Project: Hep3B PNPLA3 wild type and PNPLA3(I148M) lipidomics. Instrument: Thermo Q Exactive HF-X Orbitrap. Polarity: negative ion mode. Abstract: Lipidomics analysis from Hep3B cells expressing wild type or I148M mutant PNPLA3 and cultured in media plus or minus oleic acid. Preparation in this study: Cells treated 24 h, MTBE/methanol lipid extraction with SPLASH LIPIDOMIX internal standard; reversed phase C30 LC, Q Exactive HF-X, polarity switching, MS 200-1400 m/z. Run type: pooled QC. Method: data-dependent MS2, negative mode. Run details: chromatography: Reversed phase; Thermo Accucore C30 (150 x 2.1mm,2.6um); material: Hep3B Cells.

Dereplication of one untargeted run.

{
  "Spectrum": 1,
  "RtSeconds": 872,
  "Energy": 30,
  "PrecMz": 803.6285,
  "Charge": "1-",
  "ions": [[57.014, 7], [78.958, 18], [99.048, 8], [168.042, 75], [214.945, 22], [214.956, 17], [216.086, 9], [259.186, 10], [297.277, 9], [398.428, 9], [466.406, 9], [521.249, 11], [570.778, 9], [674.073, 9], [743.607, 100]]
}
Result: Lipid: SM 38:1;O2 (C43H87N2O6P, [M+HCOO]-). Sum composition; the individual chains are not resolved.
Fragment ions: 168.042: C4H11NO4P-; 743.607: C42H84N2O6P- (C2H4O2 lost)

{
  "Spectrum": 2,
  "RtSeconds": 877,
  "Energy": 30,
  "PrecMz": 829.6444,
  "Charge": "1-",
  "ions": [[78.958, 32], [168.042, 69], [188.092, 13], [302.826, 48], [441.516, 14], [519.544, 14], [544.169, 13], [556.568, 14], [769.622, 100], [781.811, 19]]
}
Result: sphingomyelin; SM 40:2;O2; C45H89N2O6P; [M+HCOO]-.
Fragment ions: 168.042: C4H11NO4P-; 556.568: C38H72N2-•; 769.622: C44H86N2O6P- (C2H4O2 lost)

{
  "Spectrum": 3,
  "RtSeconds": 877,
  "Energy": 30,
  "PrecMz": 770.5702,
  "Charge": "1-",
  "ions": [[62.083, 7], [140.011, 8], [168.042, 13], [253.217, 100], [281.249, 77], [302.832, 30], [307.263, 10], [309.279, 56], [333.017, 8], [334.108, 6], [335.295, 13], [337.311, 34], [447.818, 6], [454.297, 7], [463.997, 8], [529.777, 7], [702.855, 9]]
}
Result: PE 38:2, C43H82NO8P, [M-H]-; phosphatidylethanolamine by its class-specific fragments.
Fragment ions: 140.011: C2H7NO4P-; 168.042: C4H11NO4P-; 253.217: C16H29O2-; 281.249: C18H33O2-; 307.263: C20H35O2-; 309.279: C20H37O2-; 335.295: C22H39O2-; 337.311: C22H41O2-

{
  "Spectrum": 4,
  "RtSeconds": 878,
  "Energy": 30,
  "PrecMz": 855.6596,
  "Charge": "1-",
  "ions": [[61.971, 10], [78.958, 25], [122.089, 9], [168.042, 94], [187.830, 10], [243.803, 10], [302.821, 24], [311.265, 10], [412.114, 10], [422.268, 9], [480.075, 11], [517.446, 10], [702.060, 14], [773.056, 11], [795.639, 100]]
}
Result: Lipid: SM 42:3;O2 (C47H91N2O6P, [M+HCOO]-).
Fragment ions: 168.042: C4H11NO4P-; 795.639: C46H88N2O6P- (C2H4O2 lost)

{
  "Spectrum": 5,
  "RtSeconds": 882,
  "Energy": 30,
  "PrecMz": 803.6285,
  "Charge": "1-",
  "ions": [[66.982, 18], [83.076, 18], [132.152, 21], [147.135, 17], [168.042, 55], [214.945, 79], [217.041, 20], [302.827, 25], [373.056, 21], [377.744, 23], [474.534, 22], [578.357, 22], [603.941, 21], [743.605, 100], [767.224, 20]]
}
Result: Lipid: SM 38:1;O2 (C43H87N2O6P, [M+HCOO]-).
Fragment ions: 168.042: C4H11NO4P-; 743.605: C42H84N2O6P- (C2H4O2 lost)

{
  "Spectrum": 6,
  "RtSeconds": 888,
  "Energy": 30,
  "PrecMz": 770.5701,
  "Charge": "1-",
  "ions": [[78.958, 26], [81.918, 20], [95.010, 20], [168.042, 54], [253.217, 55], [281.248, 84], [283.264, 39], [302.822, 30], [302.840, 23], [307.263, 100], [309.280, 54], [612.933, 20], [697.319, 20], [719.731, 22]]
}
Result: C43H81NO8P-; most likely C43H82NO8P as [M-H]-. No structure assigned. (p = 1.00).
Fragment ions: 168.042: C4H11NO4P-; 253.217: C16H29O2-; 281.248: C18H33O2-; 283.264: C18H35O2-; 307.263: C20H35O2-; 309.280: C20H37O2-

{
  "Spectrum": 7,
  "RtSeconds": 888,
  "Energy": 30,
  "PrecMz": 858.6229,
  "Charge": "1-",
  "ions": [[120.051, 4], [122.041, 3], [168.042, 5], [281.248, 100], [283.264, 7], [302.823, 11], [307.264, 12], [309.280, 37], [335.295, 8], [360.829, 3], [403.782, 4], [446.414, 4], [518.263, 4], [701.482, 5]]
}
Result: C47H89NO10P-; most likely C46H88NO8P as [M+HCOO]-. No structure assigned. (p = 0.93).
Fragment ions: 281.248: C18H33O2-; 283.264: C18H35O2-; 307.264: C20H35O2-; 309.280: C20H37O2-; 335.295: C22H39O2-

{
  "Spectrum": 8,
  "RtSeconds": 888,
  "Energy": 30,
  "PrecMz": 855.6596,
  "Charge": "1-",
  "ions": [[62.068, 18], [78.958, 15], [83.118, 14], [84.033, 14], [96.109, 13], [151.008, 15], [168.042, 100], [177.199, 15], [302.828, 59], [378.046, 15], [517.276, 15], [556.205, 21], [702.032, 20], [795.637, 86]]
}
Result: SM 42:3;O2, C47H91N2O6P, [M+HCOO]-; sphingomyelin by its class-specific fragments.
Fragment ions: 168.042: C4H11NO4P-; 795.637: C46H88N2O6P- (C2H4O2 lost)

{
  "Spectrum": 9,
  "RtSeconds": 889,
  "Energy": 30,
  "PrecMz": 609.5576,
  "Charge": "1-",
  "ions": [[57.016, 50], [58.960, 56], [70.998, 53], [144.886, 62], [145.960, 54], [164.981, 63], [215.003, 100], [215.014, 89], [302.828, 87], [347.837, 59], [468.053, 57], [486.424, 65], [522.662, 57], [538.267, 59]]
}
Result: Not annotated.

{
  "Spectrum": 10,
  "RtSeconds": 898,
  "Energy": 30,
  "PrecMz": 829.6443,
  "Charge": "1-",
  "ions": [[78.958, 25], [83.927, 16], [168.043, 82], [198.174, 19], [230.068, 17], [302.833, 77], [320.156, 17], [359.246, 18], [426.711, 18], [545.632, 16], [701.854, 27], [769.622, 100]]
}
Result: Fragments are those of a sphingomyelin. Mass fits SM 40:2;O2, C45H89N2O6P, as [M+HCOO]-.
Fragment ions: 78.958: O3P-; 168.043: C4H11NO4P-; 230.068: C12H10N2O3-•; 359.246: C18H36N2O3P-; 769.622: C44H86N2O6P- (C2H4O2 lost)

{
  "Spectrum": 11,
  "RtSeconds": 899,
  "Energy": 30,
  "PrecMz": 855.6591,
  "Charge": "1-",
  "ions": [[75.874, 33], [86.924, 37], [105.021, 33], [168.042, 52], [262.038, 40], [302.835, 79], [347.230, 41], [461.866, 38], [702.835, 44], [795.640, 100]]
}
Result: sphingomyelin; SM 42:3;O2; C47H91N2O6P; [M+HCOO]-.
Fragment ions: 168.042: C4H11NO4P-

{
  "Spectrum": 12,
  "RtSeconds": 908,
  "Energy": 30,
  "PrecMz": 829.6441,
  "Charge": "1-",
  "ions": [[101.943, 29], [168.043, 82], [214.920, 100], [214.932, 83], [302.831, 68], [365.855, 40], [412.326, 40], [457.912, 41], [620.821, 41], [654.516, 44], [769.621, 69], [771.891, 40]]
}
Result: [M+HCOO]- of SM 40:2;O2, C45H89N2O6P (rule-based lipid annotation).
Fragment ions: 168.043: C4H11NO4P-; 769.621: C44H86N2O6P- (C2H4O2 lost)
